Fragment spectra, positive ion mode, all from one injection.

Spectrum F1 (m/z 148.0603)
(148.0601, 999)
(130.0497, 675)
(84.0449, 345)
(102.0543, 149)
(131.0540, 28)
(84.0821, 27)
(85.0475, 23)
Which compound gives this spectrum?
Peaks explained: 130.0497 C5H8NO3+, 102.0543 C4H8NO2+, 84.0449 C4H6NO+. Best structure, with high confidence: glutamic acid, NC(CCC(=O)O)C(=O)O (C5H9NO4, [M+H]+). Likely class: Carboxylic acids and derivatives. (p = 0.91). Retention time: 16 s.
Chance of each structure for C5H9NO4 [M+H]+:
  glutamic acid, NC(CCC(=O)O)C(=O)O, p=0.91
  other, p=0.09

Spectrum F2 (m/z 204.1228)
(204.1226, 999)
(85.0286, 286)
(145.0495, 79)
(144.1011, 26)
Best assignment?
Assigned ions: 145.0495 C6H9O4+, 144.1011 C7H14NO2+, 85.0286 C4H5O2+. Ion formula C9H18NO4+; adduct and structure open. Likely class: Carboxylic acids and derivatives. (p = 1.00). Retention time: 18 s.

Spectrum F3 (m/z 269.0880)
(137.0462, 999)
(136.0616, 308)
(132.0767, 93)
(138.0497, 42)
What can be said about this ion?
Best structure, with high confidence: Inosine, O=c1nc[nH]c2c1ncn2C1OC(CO)C(O)C1O (C10H12N4O5, [M+H]+). Likely class: Purine nucleosides. (p = 0.91). Retention time: 20 s.
Chance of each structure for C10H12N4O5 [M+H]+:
  Inosine, O=c1nc[nH]c2c1ncn2C1OC(CO)C(O)C1O, p=0.91
  other, p=0.09

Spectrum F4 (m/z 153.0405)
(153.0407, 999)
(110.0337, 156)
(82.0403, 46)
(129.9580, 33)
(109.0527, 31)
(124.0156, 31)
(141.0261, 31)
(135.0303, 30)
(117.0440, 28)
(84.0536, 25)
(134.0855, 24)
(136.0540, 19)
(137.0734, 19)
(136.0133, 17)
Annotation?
C5H5N4O2+; most likely C5H4N4O2 as [M+H]+. No structure assigned. (p = 0.95). Retention time: 32 s.
Chance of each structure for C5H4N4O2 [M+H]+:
  Oxypurinol, O=c1nc2[nH][nH]cc-2c(=O)[nH]1, p=0.19
  3-hydroxy-7H-purin-6-one, O=c1ncn(O)c2nc[nH]c12, p=0.09
  other, p=0.72

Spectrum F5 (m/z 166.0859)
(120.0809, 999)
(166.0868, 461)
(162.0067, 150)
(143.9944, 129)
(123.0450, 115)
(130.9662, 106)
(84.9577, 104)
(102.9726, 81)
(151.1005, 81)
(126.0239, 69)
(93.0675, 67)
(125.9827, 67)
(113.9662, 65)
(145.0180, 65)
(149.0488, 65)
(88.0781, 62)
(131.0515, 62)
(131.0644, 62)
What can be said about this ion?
Ion formula C9H12NO2+; adduct and structure open. (p = 1.00). Retention time: 33 s.
Chance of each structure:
  Cinnamic acid, O=C(O)C=Cc1ccccc1 as [M+NH4]+, p=0.26
  Phenylalanine, NC(Cc1ccccc1)C(=O)O as [M+H]+, p=0.07
  other, p=0.67

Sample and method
Species: Mus musculus
Instrument: Bruker impact HD (Q-TOF)
Time: embryonic day 15.5
Study: Maternal and fetal metabolites during MIA (mosue) E15.5
